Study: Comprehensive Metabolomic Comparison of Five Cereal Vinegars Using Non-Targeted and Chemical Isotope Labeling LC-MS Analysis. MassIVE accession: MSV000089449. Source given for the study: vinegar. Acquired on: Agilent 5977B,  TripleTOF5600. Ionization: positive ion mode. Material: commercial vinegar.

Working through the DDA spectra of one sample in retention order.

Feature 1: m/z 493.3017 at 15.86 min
55.0580=35
72.0830=445
86.0978=290
136.0757=100 C8H10NO+
165.0546=115 C9H9O3+
171.1495=142 C9H19N2O+
182.0815=306 C9H12NO3+
185.1653=999 C10H21N2O+
199.1433=103 C10H19N2O2+
213.1605=805 C11H21N2O2+
235.1442=38
267.2089=59 C15H27N2O2+
281.1494=727 C14H21N2O4+
312.2295=337 C16H30N3O3+
380.2178=63 C19H30N3O5+
447.3060=22
493.3047=457 C25H41N4O6+ precursor
Best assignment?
C25H41N4O6+; most likely C25H40N4O6 as [M+H]+. No structure assigned. Likely class: Polypeptides.
Candidates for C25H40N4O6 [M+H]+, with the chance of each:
CC(C)CC(N)C(=O)NC(C(=O)NC(C(=O)NC(Cc1ccc(O)cc1)C(=O)O)C(C)C)C(C)C (in silico): 0.08
CCC(C)C(N)C(=O)NC(C(=O)NC(C(=O)NC(Cc1ccc(O)cc1)C(=O)O)C(C)C)C(C)C (in silico): 0.04
not listed: 0.88

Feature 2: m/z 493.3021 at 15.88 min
55.0574=44
72.0823=475
86.0972=348 C5H12N+
136.0763=112 C8H10NO+
165.0548=107 C9H9O3+
171.1495=135 C9H19N2O+
182.0816=358 C9H12NO3+
185.1645=999 C10H21N2O+
199.1435=128 C10H19N2O2+
213.1599=884 C11H21N2O2+
235.1439=37
267.2068=64 C15H27N2O2+
281.1498=691 C14H21N2O4+
312.2285=316 C16H30N3O3+
380.2206=69
475.2981=23
493.3013=442 C25H41N4O6+ precursor
What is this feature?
C25H41N4O6+; most likely C25H40N4O6 as [M+H]+. No structure assigned. Likely class: Polypeptides.
Candidates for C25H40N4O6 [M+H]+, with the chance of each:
CC(C)CC(N)C(=O)NC(C(=O)NC(C(=O)NC(Cc1ccc(O)cc1)C(=O)O)C(C)C)C(C)C (in silico): 0.08
CCC(C)C(N)C(=O)NC(C(=O)NC(C(=O)NC(Cc1ccc(O)cc1)C(=O)O)C(C)C)C(C)C (in silico): 0.04
not listed: 0.88

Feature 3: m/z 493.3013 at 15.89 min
55.0574=39
72.0826=466
86.0976=339 C5H12N+
136.0757=109 C8H10NO+
165.0542=112 C9H9O3+
171.1494=160 C9H19N2O+
182.0806=360 C9H12NO3+
185.1644=999 C10H21N2O+
199.1439=126 C10H19N2O2+
213.1593=859 C11H21N2O2+
235.1432=35
267.2039=86 C10H27N4O4+
281.1490=774 C14H21N2O4+
312.2278=366 C16H30N3O3+
380.2162=77 C19H30N3O5+
447.2949=25
493.3012=507 C25H41N4O6+ precursor
Best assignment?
C25H41N4O6+; most likely C25H40N4O6 as [M+H]+. No structure assigned. Likely class: Polypeptides.
Candidates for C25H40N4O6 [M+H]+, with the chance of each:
CC(C)CC(N)C(=O)NC(C(=O)NC(C(=O)NC(Cc1ccc(O)cc1)C(=O)O)C(C)C)C(C)C (in silico): 0.08
CCC(C)C(N)C(=O)NC(C(=O)NC(C(=O)NC(Cc1ccc(O)cc1)C(=O)O)C(C)C)C(C)C (in silico): 0.04
not listed: 0.88

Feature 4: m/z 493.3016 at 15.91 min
55.0570=33
72.0825=426
86.0975=304 C5H12N+
136.0756=92 C8H10NO+
165.0538=89
171.1485=149 C9H19N2O+
182.0810=326 C9H12NO3+
185.1645=988 C10H21N2O+
199.1429=126
213.1597=999 C11H21N2O2+
235.1438=36
267.2078=73 C15H27N2O2+
281.1497=965 C14H21N2O4+
312.2286=403 C16H30N3O3+
380.2171=77 C19H30N3O5+
447.2963=30
475.2919=21
493.3016=663 C25H41N4O6+ precursor
Best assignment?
C25H41N4O6+; most likely C25H40N4O6 as [M+H]+. No structure assigned. Likely class: Polypeptides.
Candidates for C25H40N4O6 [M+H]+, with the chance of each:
CC(C)CC(N)C(=O)NC(C(=O)NC(C(=O)NC(Cc1ccc(O)cc1)C(=O)O)C(C)C)C(C)C (in silico): 0.08
CCC(C)C(N)C(=O)NC(C(=O)NC(C(=O)NC(Cc1ccc(O)cc1)C(=O)O)C(C)C)C(C)C (in silico): 0.04
not listed: 0.88

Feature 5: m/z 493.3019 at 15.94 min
55.0610=24
72.0820=368 C4H10N+
86.0981=270
136.0774=115
165.0511=70 C4H9N2O5+
171.1449=132
182.0835=265 C12H10N2+•
185.1648=774 C10H21N2O+
199.1387=116
213.1614=881 C11H21N2O2+
267.1973=103 C16H27O3+
281.1491=999 C14H21N2O4+
312.2310=395
330.2385=45 C16H32N3O4+
447.2769=35
493.3041=697 C25H41N4O6+ precursor
Annotation?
C25H41N4O6+; most likely C25H40N4O6 as [M+H]+. No structure assigned. Likely class: Polypeptides.
Candidates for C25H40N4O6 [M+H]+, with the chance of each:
CC(C)CC(N)C(=O)NC(C(=O)NC(C(=O)NC(Cc1ccc(O)cc1)C(=O)O)C(C)C)C(C)C (in silico): 0.08
CCC(C)C(N)C(=O)NC(C(=O)NC(C(=O)NC(Cc1ccc(O)cc1)C(=O)O)C(C)C)C(C)C (in silico): 0.04
not listed: 0.88

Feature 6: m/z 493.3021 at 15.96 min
55.0573=127
72.0839=215
86.0986=188
136.0752=61 C8H10NO+
165.0629=20
171.1422=129
182.0804=301
185.1635=626
199.1425=176
213.1605=848 C11H21N2O2+
267.1951=77 C16H27O3+
281.1465=999 C9H21N4O6+
312.2284=221 C16H30N3O3+
380.2223=30
493.2964=324
Which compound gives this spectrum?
C25H41N4O6+; most likely C25H40N4O6 as [M+H]+. No structure assigned. Likely class: Polypeptides.
Candidates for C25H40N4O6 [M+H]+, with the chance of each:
CC(C)CC(N)C(=O)NC(C(=O)NC(C(=O)NC(Cc1ccc(O)cc1)C(=O)O)C(C)C)C(C)C (in silico): 0.08
CCC(C)C(N)C(=O)NC(C(=O)NC(C(=O)NC(Cc1ccc(O)cc1)C(=O)O)C(C)C)C(C)C (in silico): 0.04
not listed: 0.88

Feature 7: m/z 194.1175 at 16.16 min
56.9674=59
58.0662=95 C3H8N+
77.0403=354
79.0578=21
107.0483=793 C7H7O+
130.8923=71
134.8882=145
135.0442=999 C8H7O2+
194.1203=433
Best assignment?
Composition C11H16NO2+; not identified further.

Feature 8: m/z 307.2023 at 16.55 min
69.0708=41 C5H9+
77.0408=57
86.0975=314 C5H12N+
91.0585=31
93.0713=42
103.0548=189 C8H7+
118.0657=22
120.0812=999 C8H10N+
160.1334=354 C8H18NO2+
233.1638=82 C14H21N2O+
307.1992=64 C17H27N2O3+ precursor
What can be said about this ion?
C17H27N2O3+; most likely C17H26N2O3 as [M+H]+. No structure assigned. Likely class: Carboxylic acids and derivatives.
Candidates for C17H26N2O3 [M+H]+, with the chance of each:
CCOC(=O)C(CC(C)C)NC(=O)C(N)Cc1ccccc1 (in silico): 0.20
not listed: 0.80

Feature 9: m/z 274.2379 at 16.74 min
55.0571=293
57.0591=41
72.0817=999 C4H10N+
83.0847=24
118.0852=121
201.0478=65
Which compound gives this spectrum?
C15H32NO3+; most likely C15H31NO3 as [M+H]+. No structure assigned. Likely class: Carboxylic acids and derivatives.
Candidates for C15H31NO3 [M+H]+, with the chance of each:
CC(C)C(N)C(=O)OCCCCCCCCCCO (in silico): 0.16
not listed: 0.84

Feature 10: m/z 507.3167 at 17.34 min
55.0573=30
72.0821=105
86.0975=484 C5H12N+
165.0523=86
182.0740=72
185.1663=494 C10H21N2O+
213.1595=739 C11H21N2O2+
295.1638=826
326.2429=324 C17H32N3O3+
507.3144=999 C26H43N4O6+ precursor
What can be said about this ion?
C26H43N4O6+; most likely C26H42N4O6 as [M+H]+. No structure assigned. Likely class: Polypeptides.

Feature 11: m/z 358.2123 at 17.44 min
99.0920=62 C5H11N2+
127.0868=150 C6H11N2O+
130.0642=49 C9H8N+
143.0728=323 C10H9N+•
144.0812=81 C10H10N+
155.0752=56
156.0800=52 C11H10N+
158.0965=999 C11H12N+
167.0728=94
168.0806=306 C12H10N+
170.0594=70 C11H8NO+
170.0964=175 C12H12N+
184.0749=78 C12H10NO+
185.1069=162 C12H13N2+
196.0750=107 C13H10NO+
201.1233=44 C9H17N2O3+
341.1852=99 C20H25N2O3+
358.2074=103
Identity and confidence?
C20H28N3O3+; most likely C20H27N3O3 as [M+H]+. No structure assigned.
Candidates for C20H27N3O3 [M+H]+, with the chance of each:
CCOC(=O)C(NC(=O)C1Cc2c([nH]c3ccccc23)C(C)N1)C(C)C (in silico): 0.13
not listed: 0.87

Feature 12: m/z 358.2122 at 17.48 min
99.0940=67
127.0884=130
143.0712=354 C7H11O3+
144.0815=87 C10H10N+
154.0627=65
155.0732=50
156.0758=94
158.0947=999
168.0806=349 C12H10N+
170.0641=62
170.0938=105
184.0748=126 C12H10NO+
185.1042=126
187.1220=48 C12H15N2+
196.0647=49
196.0796=154
341.0984=111
341.1753=74
What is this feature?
C20H28N3O3+; most likely C20H27N3O3 as [M+H]+. No structure assigned.
Candidates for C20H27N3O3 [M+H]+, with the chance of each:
CCOC(=O)C(NC(=O)C1Cc2c([nH]c3ccccc23)C(C)N1)C(C)C (in silico): 0.13
not listed: 0.87

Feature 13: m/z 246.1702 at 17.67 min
67.0564=137
79.0560=219
81.0717=305
91.0543=218 C7H7+
95.0849=92 C7H11+
105.0694=181 C8H9+
109.0576=82
115.0573=90
119.0841=210
121.0995=195
123.1179=186 C9H15+
129.0719=119
147.1171=624 C11H15+
157.1026=210 C12H13+
165.1283=489 C11H17O+
175.1104=282
193.1273=102
211.1332=999 C12H19O3+
What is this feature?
Composition C12H24NO4+; not identified further. Another ion of the same compound would help confirm this.

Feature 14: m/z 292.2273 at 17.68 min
107.0752=59
119.0700=57
120.0808=154 C8H10N+
121.0857=24
132.0834=26
133.0912=22
134.0970=44 C9H12N+
162.1282=21
163.1347=59 C11H17N+•
176.1443=113 C12H18N+
179.1091=25
189.1549=16
190.1607=23
202.1620=13
246.2241=110
256.1968=28
274.2185=582 C18H28NO+
292.2272=999 C18H30NO2+ precursor
Annotation?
C18H30NO2+; most likely C18H29NO2 as [M+H]+. No structure assigned.

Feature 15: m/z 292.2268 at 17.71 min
107.0847=99 C8H11+
119.0753=47
120.0804=198 C8H10N+
121.0888=47
134.1029=37
163.1303=41
163.1421=55
176.1389=43
246.2186=210
274.2170=548 C18H28NO+
292.2292=999 C18H30NO2+ precursor
What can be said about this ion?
C18H30NO2+; most likely C18H29NO2 as [M+H]+. No structure assigned.

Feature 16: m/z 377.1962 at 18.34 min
145.0645=125 C10H9O+
146.0720=59 C10H10O+•
159.0807=214 C11H11O+
174.0675=70 C11H10O2+•
187.0743=180
203.0701=126 C12H11O3+
203.1081=65 C13H15O2+
205.0839=75
215.0697=87 C13H11O3+
231.1012=78 C14H15O3+
233.0805=64 C13H13O4+
247.0951=99
249.1123=53 C14H17O4+
259.0952=74 C15H15O4+
277.1070=296 C15H17O5+
287.1682=55
331.1904=328 C20H27O4+
377.1967=999 C21H29O6+ precursor
What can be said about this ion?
C21H29O6+; most likely C21H28O6 as [M+H]+. No structure assigned.

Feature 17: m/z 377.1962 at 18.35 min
145.0654=132 C10H9O+
146.0731=68 C10H10O+•
159.0807=238 C11H11O+
174.0669=57 C11H10O2+•
187.0766=173 C12H11O2+
203.0700=124 C12H11O3+
203.1062=98 C13H15O2+
205.0855=88 C12H13O3+
215.0687=126
231.0998=80
233.0800=75 C13H13O4+
247.0996=123
249.1113=64 C14H17O4+
259.0928=85
277.1074=355 C15H17O5+
287.1644=60 C18H23O3+
331.1894=384 C20H27O4+
377.1948=999 C21H29O6+ precursor
What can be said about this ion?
C21H29O6+; most likely C21H28O6 as [M+H]+. No structure assigned.

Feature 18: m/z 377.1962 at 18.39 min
145.0643=119 C10H9O+
146.0721=57 C10H10O+•
159.0799=198 C11H11O+
174.0674=56 C11H10O2+•
187.0750=154 C12H11O2+
203.0697=120 C12H11O3+
203.1063=65 C13H15O2+
205.0853=73 C12H13O3+
215.0697=92 C13H11O3+
231.1012=66 C14H15O3+
233.0792=61
247.0961=105 C14H15O4+
249.1115=49 C14H17O4+
259.0955=72 C15H15O4+
277.1070=304 C15H17O5+
287.1644=64 C18H23O3+
331.1895=318 C20H27O4+
377.1956=999 C21H29O6+ precursor
Identity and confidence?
Composition C21H29O6+; not identified further.

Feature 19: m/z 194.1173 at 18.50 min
56.9646=29
58.0691=102
72.9374=22
77.0396=267 C6H5+
79.0587=91
85.9609=89
91.0540=36
107.0489=728 C7H7O+
128.0638=65
134.8942=229
135.0442=999 C8H7O2+
162.8945=65
194.1176=372 C11H16NO2+ precursor
Annotation?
Composition C11H16NO2+; not identified further.

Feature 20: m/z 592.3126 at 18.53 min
72.0823=77
156.0814=96 C11H10N+
158.0944=273
168.0809=178 C12H10N+
182.0802=53
185.1047=248
196.0755=117 C13H10NO+
213.1004=60
254.1456=60 C7H20N5O5+
267.1456=37 C12H19N4O3+
281.1433=63 C18H19NO2+•
281.1584=38
284.1734=380 C12H22N5O3+
312.1709=399 C18H22N3O2+
372.1855=83
380.2118=29 C26H26N3+
411.2385=253 C23H31N4O3+
592.3120=999 C32H42N5O6+ precursor
Best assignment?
C32H42N5O6+; most likely C32H41N5O6 as [M+H]+. No structure assigned. Likely class: Polypeptides.
Candidates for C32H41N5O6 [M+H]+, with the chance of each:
CC1NC(C(=O)NC(C(=O)NC(C(=O)NC(Cc2ccc(O)cc2)C(=O)O)C(C)C)C(C)C)Cc2c1[nH]c1ccccc21 (in silico): 0.16
not listed: 0.84
